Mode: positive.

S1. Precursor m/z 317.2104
vs >50%: 317.2100 [C20H29O3+ precursor] | s 20-50%: 299.2013 [C20H27O2+ loss of H2O] | m 5-20%: 253.1953 [C19H25+ loss of CH2O2 + H2O]	281.1902 [C20H25O+ loss of 2 H2O]	81.0705 [C6H9+]	121.1012 [C9H13+ loss of C11H16O3]	119.0854 [C9H11+ loss of C11H18O3]	133.1015 [C10H13+ loss of C10H16O3]	161.0959 [C11H13O+ loss of C9H16O2]	93.0705 [C7H9+]
Which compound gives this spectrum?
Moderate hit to 3,8,12,16-tetramethyl-7,18-dioxatricyclo[13.3.0.06,8]octadeca-2,11,15-trien-17-one, CC1=CCCC2(C)OC2CCC(C)=CC2OC(=O)C(C)=C2CC1; C20H28O3 as [M+H]+. The formula is firmer than the structure. Retention 6.0 min.

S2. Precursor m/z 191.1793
vs >50%: 191.1793 [C14H23+ precursor]	135.1169 [C10H15+ loss of C4H8]	121.1015 [C9H13+ loss of C5H10]	107.0860 [C8H11+ loss of C6H12] | s 20-50%: 93.0704 [C7H9+ loss of C7H14]	105.0039	109.1018 [C8H13+ loss of C6H10]	95.0860 [C7H11+ loss of C7H12]	149.1323 [C11H17+ loss of C3H6]	81.0704 [C6H9+ loss of C8H14]
Annotation?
Ion formula C14H23+; adduct and structure open. Confidence 1.00. Retention 8.4 min.

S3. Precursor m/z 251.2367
vs >50%: 251.2369 [C17H31O+ precursor]	95.0860 [C7H11+ loss of C10H20O]	83.0861 [C6H11+ loss of C11H20O]	69.0706 [C5H9+ loss of C12H22O]	233.2264 [C17H29+ loss of H2O] | s 20-50%: 81.0705 [C6H9+ loss of C11H22O]	97.1017 [C7H13+ loss of C10H18O]	121.1013 [C9H13+ loss of C8H18O]	135.1169 [C10H15+ loss of C7H16O]	109.1015 [C8H13+ loss of C9H18O]
Identity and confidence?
Ion formula C17H31O+; adduct and structure open. Confidence 1.00. Retention 8.0 min.

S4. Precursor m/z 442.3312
vs >50%: 86.0970 [C5H12N+]	132.1020 [C6H14NO2+] | s 20-50%: 311.2365 | m 5-20%: 442.3316 [C28H44NO3+ precursor]	293.2268 [C22H29+ loss of C6H15NO3]	145.1012 [C11H13+]	269.2267 [C20H29+ loss of C8H15NO3]	81.0705 [C6H9+]	227.1796 [C17H23+]	131.0854 [C10H11+]
Best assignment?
C28H44NO3+; most likely C28H43NO3 as [M+H]+. No structure assigned. Likely class: Carboxylic acids and derivatives. Confidence 0.94. Retention 7.8 min.

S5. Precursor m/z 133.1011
vs >50%: 105.0702 [C8H9+ loss of C2H4]	133.1012 [C10H13+ precursor]	91.0547 [C7H7+ loss of C3H6] | s 20-50%: 89.0024 | m 5-20%: 98.0078	90.0012	65.0267	99.0065 | w <5%: 131.0858	52.0190
Which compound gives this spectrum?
Ion formula C10H13+; adduct and structure open. Confidence 1.00. Retention 7.9 min.

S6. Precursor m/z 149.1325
vs >50%: 149.1325 [C11H17+ precursor]	93.0704 [C7H9+ loss of C4H8]	107.0859 [C8H11+ loss of C3H6] | s 20-50%: 81.0705 [C6H9+ loss of C5H8]	79.0548 [C6H7+ loss of C5H10]	121.1014 [C9H13+ loss of C2H4] | m 5-20%: 67.0550 [C5H7+ loss of C6H10]	69.0706 [C5H9+ loss of C6H8]	91.0546 [C7H7+ loss of C4H10]	121.0286
What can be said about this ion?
Ion formula C11H17+; adduct and structure open. Confidence 1.00. Retention 7.7 min.

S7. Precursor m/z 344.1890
vs >50%: 163.1480 [C12H19+ loss of C5H11NO4S]	93.0703 [C7H9+] | s 20-50%: 88.0398 [C3H6NO2+]	121.1013 [C9H13+]	107.0859 [C8H11+]	81.0705 [C6H9+]	79.0549 [C6H7+]	67.0549 [C5H7+]	95.0860 [C7H11+] | m 5-20%: 205.1594 [C14H21O+ loss of C3H9NO3S]
Which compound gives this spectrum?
Best ion formula, uncertain: C17H30NO4S+. Confidence 0.88. Retention 4.7 min.

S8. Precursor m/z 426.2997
vs >50%: 120.0810 [C8H10N+]	166.0863 [C9H12NO2+] | s 20-50%: 116.0708 [C5H10NO2+] | m 5-20%: 70.0658 [C4H8N+]	426.3054 [C27H40NO3+ precursor]	95.0859 [C7H11+] | w <5%: 93.0704 [C7H9+]
Identity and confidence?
C27H40NO3+; most likely C27H39NO3 as [M+H]+. No structure assigned. Confidence 0.94. Retention 7.5 min.

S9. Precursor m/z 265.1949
vs >50%: 265.1951 [C20H25+ precursor]	223.1482 [C17H19+ loss of C3H6] | m 5-20%: 183.1170 [C14H15+ loss of C6H10]	171.1169 [C13H15+ loss of C7H10]	181.1011 [C14H13+ loss of C6H12]	209.1324 [C16H17+ loss of C4H8]	195.1173 [C15H15+ loss of C5H10]	237.1638 [C18H21+ loss of C2H4]	222.1398 [C17H18+•]	197.1329 [C15H17+ loss of C5H8]
What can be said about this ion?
Ion formula C20H25+; adduct and structure open. Confidence 0.99. Retention 6.2 min.

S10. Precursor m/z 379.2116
vs >50%: 121.0650 [C8H9O+]	379.2114 [C21H31O6+ precursor] | s 20-50%: 343.1897	325.1796 [C21H25O3+ loss of 3 H2O]	307.1695 [C21H23O2+ loss of H8O4]	147.1166 [C11H15+]	267.1743 [C19H23O+ loss of C2H8O5] | m 5-20%: 279.1741 [C20H23O+ loss of CH8O5]	297.1849 [C20H25O2+ loss of CH6O4]	157.1015 [C12H13+]
Identity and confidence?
C21H31O6+; most likely C21H30O6 as [M+H]+. No structure assigned. Confidence 0.99. Retention 3.3 min.
Possible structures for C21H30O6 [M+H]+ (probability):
- CC12CCC(=O)C=C1CCC1C2C(O)CC2(C)C1CCC2(O)C(=O)C(O)O 0.15
- 18-hydroxycortisol, CC12CCC(=O)C=C1CCC1C2C(O)CC2(CO)C1CCC2(O)C(=O)CO 0.08
- CC12CCC(=O)C=C1CC(O)C1C2C(O)CC2(C)C1CCC2(O)C(=O)CO 0.05
- CC12CCC(=O)C=C1CCC1C2C(O)CC23COC(O)(CO)C2(O)CCC13 0.05
- CC12CCC(=O)C=C1CCC1C2C(O)CC2(C)C(O)(C(=O)CO)CCC12O 0.04
- not listed 0.63

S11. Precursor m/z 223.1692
vs >50%: 163.1482 [C12H19+ loss of C2H4O2]	93.0704 [C7H9+ loss of C7H14O2]	107.0859 [C8H11+ loss of C6H12O2]	223.1691 [C14H23O2+ precursor]	121.1014 [C9H13+ loss of C5H10O2] | s 20-50%: 95.0860 [C7H11+ loss of C7H12O2]	81.0704 [C6H9+ loss of C8H14O2]	205.1587 [C14H21O+ loss of H2O]	109.1015 [C8H13+ loss of C6H10O2]	67.0549 [C5H7+ loss of C9H16O2]
Best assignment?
Ion formula C14H23O2+; adduct and structure open. Confidence 1.00. Retention 5.6 min.

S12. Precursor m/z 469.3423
vs >50%: 188.0707 [C11H10NO2+] | s 20-50%: 159.0916 [C10H11N2+]	205.0972 [C11H13N2O2+] | m 5-20%: 146.0601 [C9H8NO+]	130.0656 [C9H8N+]
Annotation?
C29H45N2O3+; most likely C29H44N2O3 as [M+H]+. No structure assigned. Confidence 0.99. Retention 8.0 min.

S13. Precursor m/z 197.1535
vs >50%: 161.1325 [C12H17+ loss of 2 H2O]	95.0860 [C7H11+ loss of C5H10O2]	113.9639	81.0705 [C6H9+ loss of C6H12O2]	179.1430 [C12H19O+ loss of H2O] | s 20-50%: 131.9742	114.9659	119.0855 [C9H11+ loss of C3H10O2]	132.9768	137.1326 [C10H17+ loss of C2H4O2]
What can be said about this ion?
Ion formula C12H21O2+; adduct and structure open. Confidence 1.00. Retention 7.9 min.

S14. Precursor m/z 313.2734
vs >50%: 313.2737 [C19H37O3+ precursor] | s 20-50%: 57.0707 [C4H9+]	71.0862 [C5H11+]	85.1018 [C6H13+] | m 5-20%: 95.0861 [C7H11+]	81.0705 [C6H9+]	83.0862 [C6H11+]	109.1015 [C8H13+]	67.0549 [C5H7+]	69.0706 [C5H9+]
Which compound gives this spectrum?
[M+H-H2O]+ of MG 16:0, C19H38O4. Confidence 0.91. Retention 6.2 min.

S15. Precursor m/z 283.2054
vs >50%: 283.2055 [C20H27O+ precursor]	265.1950 [C20H25+ loss of H2O] | s 20-50%: 223.1482 [C17H19+ loss of C3H8O]	199.1483 [C15H19+ loss of C5H8O] | m 5-20%: 183.1167 [C14H15+ loss of C6H12O]	171.1168 [C13H15+ loss of C7H12O]	197.1323 [C15H17+ loss of C5H10O]	181.1015 [C14H13+ loss of C6H14O]	195.1165 [C15H15+ loss of C5H12O]	209.1330 [C16H17+ loss of C4H10O]
Which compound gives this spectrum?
Ion formula C20H27O+; adduct and structure open. Confidence 1.00. Retention 6.2 min.

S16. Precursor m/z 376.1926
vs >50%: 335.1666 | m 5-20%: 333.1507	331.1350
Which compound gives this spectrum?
No confident match or formula. Retention 7.9 min.

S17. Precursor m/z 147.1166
vs >50%: 147.1168 [C11H15+ precursor]	119.0857 [C9H11+ loss of C2H4]	105.0702 [C8H9+ loss of C3H6] | s 20-50%: 91.0547 [C7H7+ loss of C4H8] | m 5-20%: 123.9645	79.0548 [C6H7+ loss of C5H8]	67.0549 [C5H7+ loss of C6H8]	81.0705 [C6H9+ loss of C5H6] | w <5%: 93.0703 [C7H9+ loss of C4H6]	145.1014
Which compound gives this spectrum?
Ion formula C11H15+; adduct and structure open. Confidence 1.00. Retention 7.9 min.

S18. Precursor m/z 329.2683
vs >50%: 219.2106 [C16H27+ loss of C3H10O4]	121.1014 [C9H13+]	135.1168 [C10H15+ loss of C9H22O4]	83.0861 [C6H11+]	95.0859 [C7H11+]	81.0704 [C6H9+]	67.0549 [C5H7+]	237.2213 [C16H29O+ loss of C3H8O3] | s 20-50%: 69.0706 [C5H9+]	107.0859 [C8H11+]
What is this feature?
C19H37O4+; most likely C19H36O4 as [M+H]+. No structure assigned. Likely class: Glycerolipids. Confidence 0.96. Retention 7.2 min.

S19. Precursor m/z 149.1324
vs >50%: 149.1325 [C11H17+ precursor]	93.0704 [C7H9+ loss of C4H8]	107.0859 [C8H11+ loss of C3H6] | s 20-50%: 81.0705 [C6H9+ loss of C5H8]	121.1014 [C9H13+ loss of C2H4] | m 5-20%: 79.0548 [C6H7+ loss of C5H10]	69.0706 [C5H9+ loss of C6H8]	67.0550 [C5H7+ loss of C6H10]	95.0860 [C7H11+ loss of C4H6]	91.0546 [C7H7+ loss of C4H10]
Best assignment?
Ion formula C11H17+; adduct and structure open. Confidence 1.00. Retention 8.4 min.

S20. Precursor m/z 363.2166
vs >50%: 363.2160 [C21H31O5+ precursor]	121.0651 [C8H9O+]	309.1845	281.1895	345.2060 [C21H29O4+ loss of H2O] | s 20-50%: 123.0806 [C8H11O+]	327.1945	97.0651 [C6H9O+]	299.1992 | m 5-20%: 145.1016 [C11H13+]
Which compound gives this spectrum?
C21H31O5+; most likely C21H30O5 as [M+H]+. No structure assigned. Confidence 0.99. Retention 4.1 min.
Possible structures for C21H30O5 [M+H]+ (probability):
- Hydrocortisone, CC12CCC(=O)C=C1CCC1C2C(O)CC2(C)C1CCC2(O)C(=O)CO 0.13
- 6-Hydroxycorticosterone, CC12CCC(=O)C=C1C(O)CC1C2C(O)CC2(C)C(C(=O)CO)CCC12 0.07
- CC12CCC(=O)C=C1CCC1C2C(O)CC2(C=O)C(C(O)CO)CCC12 0.06
- CC12CCC(=O)C=C1CCC1C2C(O)CC2(C)C(C(=O)C(O)O)CCC12 0.05
- not listed 0.69

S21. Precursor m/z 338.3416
vs >50%: 338.3416 [C22H44NO+ precursor]	69.0706 [C5H9+]	83.0861 [C6H11+]	97.1016 [C7H13+]	57.0707 [C4H9+] | s 20-50%: 95.0860 [C7H11+]	81.0704 [C6H9+]	135.1170 [C10H15+]	321.3152 [C22H41O+ loss of NH3]	71.0863 [C5H11+]
Which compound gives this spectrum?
FA 22:1 amide, C22H43NO, [M+H]+ (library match). Retention 9.0 min.

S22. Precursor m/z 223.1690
vs >50%: 95.0860 [C7H11+ loss of C7H12O2]	81.0705 [C6H9+ loss of C8H14O2] | s 20-50%: 109.1015 [C8H13+ loss of C6H10O2]	67.0550 [C5H7+ loss of C9H16O2]	223.1691 [C14H23O2+ precursor]	107.0860 [C8H11+ loss of C6H12O2] | m 5-20%: 121.1012 [C9H13+ loss of C5H10O2]	93.0704 [C7H9+ loss of C7H14O2]	187.1484 [C14H19+ loss of 2 H2O]	163.1480 [C12H19+ loss of C2H4O2]
Annotation?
Ion formula C14H23O2+; adduct and structure open. Confidence 1.00. Retention 7.5 min.

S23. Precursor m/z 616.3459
vs >50%: 313.2737 [C19H37O3+] | s 20-50%: 188.0918 [C8H14NO4+]	122.0602 [C7H8NO+] | m 5-20%: 140.0708 [C7H10NO2+]	532.3022	152.0709 [C8H10NO2+]	514.2912	220.0373 [C7H11NO5P+]	71.0862 [C5H11+]	158.0812 [C7H12NO3+]
Annotation?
C27H55NO12P+; most likely C27H54NO12P as [M+H]+. No structure assigned. Confidence 0.94. Retention 6.0 min.
Possible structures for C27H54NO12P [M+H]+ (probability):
- CCCCCCCCCCCCCCCC(=O)OCC(O)COP(=O)(O)OCCNCC1(O)OCC(O)C(O)C1O 0.24
- CCCCCCCCCCCCCCCC(=O)OC(CO)COP(=O)(O)OCCNCC1(O)OCC(O)C(O)C1O 0.09
- not listed 0.67

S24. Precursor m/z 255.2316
vs >50%: 83.0861 [C6H11+ loss of C10H20O2]	69.0706 [C5H9+ loss of C11H22O2]	57.0707 [C4H9+ loss of C12H22O2]	95.0860 [C7H11+ loss of C9H20O2]	97.1016 [C7H13+ loss of C9H18O2]	81.0705 [C6H9+ loss of C10H22O2]	219.2106 [C16H27+ loss of 2 H2O]	71.0862 [C5H11+ loss of C11H20O2]	135.1170 [C10H15+ loss of C6H16O2] | s 20-50%: 149.1325
Identity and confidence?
Ion formula C16H31O2+; adduct and structure open. Confidence 1.00. Retention 7.7 min.

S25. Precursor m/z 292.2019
vs >50%: 292.2017 [C16H26N3O2+ precursor] | s 20-50%: 209.1283 [C11H17N2O2+ loss of C5H9N] | m 5-20%: 218.1286 [C12H16N3O+ loss of C4H10O]	57.0706 [C4H9+]	126.0550 [C6H8NO2+ loss of C10H18N2]	125.0710 [C6H9N2O+ loss of C10H17NO] | w <5%: 208.1444 [C11H18N3O+ loss of C5H8O]	274.1913 [C16H24N3O+ loss of H2O]	191.1177 [C11H15N2O+ loss of C5H11NO]
Best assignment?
C16H26N3O2+; most likely C16H25N3O2 as [M+H]+. No structure assigned. Likely class: Organonitrogen compounds. Confidence 0.99. Retention 3.5 min.

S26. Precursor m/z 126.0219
vs >50%: 126.0221 [C2H8NO3S+ precursor]	108.0117 [C2H6NO2S+ loss of H2O] | m 5-20%: 84.9601 | w <5%: 109.0399	109.0761	98.0604	84.0812	85.0594	102.9707
Identity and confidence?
Best structure, with high confidence: Taurine, NCCS(=O)(=O)O (C2H7NO3S, [M+H]+). Likely class: Organic sulfonic acids and derivatives. Confidence 0.94. Retention 0.4 min.
Possible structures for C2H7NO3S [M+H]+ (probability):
- Taurine, NCCS(=O)(=O)O 0.94
- not listed 0.06

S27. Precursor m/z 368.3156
vs >50%: 86.0970 [C5H12N+]	132.1020 [C6H14NO2+] | w <5%: 368.3155 [C22H42NO3+ precursor]
What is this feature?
[M+H]+ of FA 16:1 amide of leucine, C22H41NO3. Confidence 0.94. Retention 7.7 min.

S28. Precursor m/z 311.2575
vs >50%: 311.2579 [C19H35O3+ precursor] | s 20-50%: 69.0705 [C5H9+]	81.0705 [C6H9+]	95.0860 [C7H11+]	83.0861 [C6H11+]	97.1016 [C7H13+]	55.0550 [C4H7+]	67.0549 [C5H7+]	121.1016 [C9H13+ loss of C10H22O3] | m 5-20%: 93.0703 [C7H9+]
Identity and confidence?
Ion formula C19H35O3+; adduct and structure open. Confidence 1.00. Retention 7.2 min.

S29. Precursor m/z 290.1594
vs >50%: 290.1598 [C13H24NO6+ precursor]	85.0290 [C4H5O2+] | s 20-50%: 111.0445 [C6H7O2+ loss of C7H17NO4]	213.0754 [C10H13O5+ loss of C3H11NO]	129.0547 [C6H9O3+ loss of C7H15NO3]	60.0816 [C3H10N+] | m 5-20%: 147.0653	231.0859 [C10H15O6+ loss of C3H9N]	101.0602 [C5H9O2+ loss of C8H15NO4] | w <5%: 83.0495 [C5H7O+]
What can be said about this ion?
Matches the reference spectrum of CAR 6:1;O2: C13H23NO6, ion [M+H]+. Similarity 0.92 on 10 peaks. Retention 0.5 min.

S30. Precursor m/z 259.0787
vs >50%: 199.0213 [C6H8NaO6+ loss of C3H8O]	163.0001 | s 20-50%: 259.0789 [C9H16NaO7+ precursor]	190.9522 | m 5-20%: 154.9696	172.9432	181.0110	173.0126	96.9900 [C2H2NaO3+ loss of C7H14O4] | w <5%: 173.1296
Identity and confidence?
C9H16NaO7+; most likely C9H16O7 as [M+Na]+. No structure assigned. Confidence 0.98. Retention 0.5 min.
Possible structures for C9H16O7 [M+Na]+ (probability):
- 3,4,5-trihydroxy-6-propan-2-yloxyoxane-2-carboxylic acid, CC(C)OC1OC(C(=O)O)C(O)C(O)C1O (in silico) 0.05
- 3,4,6-trihydroxy-5-propan-2-yloxyoxane-2-carboxylic acid, CC(C)OC1C(O)OC(C(=O)O)C(O)C1O 0.05
- not listed 0.90

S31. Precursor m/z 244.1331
vs >50%: 188.0707 [C11H10NO2+ loss of C4H8]	69.0706 [C5H9+ loss of C10H9NO2] | s 20-50%: 160.0757 [C10H10NO+ loss of C5H8O]	244.1334 [C15H18NO2+ precursor] | m 5-20%: 130.0654 [C9H8N+ loss of C6H10O2]	176.0707 [C10H10NO2+ loss of C5H8]	198.1276 [C14H16N+ loss of CH2O2]	142.0654 [C10H8N+ loss of C5H10O2]
Best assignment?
C15H18NO2+; most likely C15H17NO2 as [M+H]+. No structure assigned. Confidence 0.99. Retention 5.1 min.
Possible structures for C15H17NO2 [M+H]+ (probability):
- Monaprenylindole A, CC(C)=CCc1ccc2c(CC(=O)O)c[nH]c2c1 0.10
- CC(C)=CCOC(=O)Cc1c[nH]c2ccccc12 (in silico) 0.06
- not listed 0.84

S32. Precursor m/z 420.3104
vs >50%: 136.0757 [C8H10NO+]	182.0813 [C9H12NO3+]	165.0546 [C9H9O3+] | m 5-20%: 123.0444 [C7H7O2+]	91.0546 [C7H7+]	95.0860 [C7H11+]	147.0446 [C9H7O2+]	81.0706 [C6H9+]	131.0856 [C10H11+]	119.0857 [C9H11+]
Annotation?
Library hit: Tyr-C16:0; C25H41NO4; [M+H]+; C(CC)CCCCCCCCCCCCC(=O)NC(Cc1ccc(O)cc1)C(=O)O. Branching and double-bond position are not determined by this spectrum. Retention 7.3 min.

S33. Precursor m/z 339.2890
vs >50%: 339.2892 [C21H39O3+ precursor] | s 20-50%: 69.0706 [C5H9+]	83.0861 [C6H11+]	95.0860 [C7H11+]	81.0705 [C6H9+]	97.1016 [C7H13+]	109.1015 [C8H13+]	121.1013 [C9H13+]	135.1169 [C10H15+]	55.0550 [C4H7+]
What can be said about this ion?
Ion formula C21H39O3+; adduct and structure open. Likely class: Glycerolipids. Confidence 1.00. Retention 7.8 min.

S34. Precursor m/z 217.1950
vs >50%: 217.1950 [C16H25+ precursor] | s 20-50%: 133.1014 [C10H13+ loss of C6H12]	147.1167 [C11H15+ loss of C5H10]	161.1324 [C12H17+ loss of C4H8]	119.0857 [C9H11+ loss of C7H14] | m 5-20%: 121.1012 [C9H13+ loss of C7H12]	135.1169 [C10H15+ loss of C6H10]	105.0703 [C8H9+ loss of C8H16]	95.0860 [C7H11+ loss of C9H14]	81.0705 [C6H9+ loss of C10H16]
Identity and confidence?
Ion formula C16H25+; adduct and structure open. Confidence 1.00. Retention 7.3 min.

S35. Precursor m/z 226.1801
vs >50%: 226.1801 [C13H24NO2+ precursor]	180.1747 [C12H22N+ loss of CH2O2] | s 20-50%: 163.1479 [C12H19+ loss of CH5NO2]	81.0704 [C6H9+ loss of C7H15NO2]	83.0861 [C6H11+ loss of C7H13NO2]	107.0858 [C8H11+ loss of C5H13NO2]	95.0858 [C7H11+ loss of C6H13NO2] | m 5-20%: 97.1017 [C7H13+ loss of C6H11NO2]	121.1014 [C9H13+ loss of C4H11NO2]	69.0705 [C5H9+ loss of C8H15NO2]
Which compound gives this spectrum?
Ion formula C13H24NO2+; adduct and structure open. Confidence 1.00. Retention 4.3 min.
Possible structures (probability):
- 13-amino-13-oxotridecanoic acid, NC(=O)CCCCCCCCCCCC(=O)O as [M+H-H2O]+ (in silico) 0.09
- azacyclotetradecane-2,14-dione, O=C1CCCCCCCCCCCC(=O)N1 as [M+H]+ 0.03
- 12-(methylamino)-12-oxododecanoic acid, CNC(=O)CCCCCCCCCCC(=O)O as [M+H-H2O]+ 0.03
- not listed 0.85

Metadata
Source: Mus musculus
Acquired on: Q Exactive
Study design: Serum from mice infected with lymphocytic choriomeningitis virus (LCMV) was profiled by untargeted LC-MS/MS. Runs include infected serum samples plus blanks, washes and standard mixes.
Material: blood serum
Method: C18 RP UHPLC, Q Exactive, positive mode
Extract: 80% methanol
Treatment: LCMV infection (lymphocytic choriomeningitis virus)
Project: Lab Serum Samples 11122019
MassIVE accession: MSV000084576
